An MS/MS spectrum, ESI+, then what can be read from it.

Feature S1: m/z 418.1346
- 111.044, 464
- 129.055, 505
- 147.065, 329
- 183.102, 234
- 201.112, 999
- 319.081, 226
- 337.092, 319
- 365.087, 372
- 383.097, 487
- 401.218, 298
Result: C17H24NO11+; most likely C17H20O11 as [M+NH4]+. No structure assigned. Confidence 0.89. RT = 64 s

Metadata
Source given for the study: environmental samples
Acquired on: Q Exactive
Study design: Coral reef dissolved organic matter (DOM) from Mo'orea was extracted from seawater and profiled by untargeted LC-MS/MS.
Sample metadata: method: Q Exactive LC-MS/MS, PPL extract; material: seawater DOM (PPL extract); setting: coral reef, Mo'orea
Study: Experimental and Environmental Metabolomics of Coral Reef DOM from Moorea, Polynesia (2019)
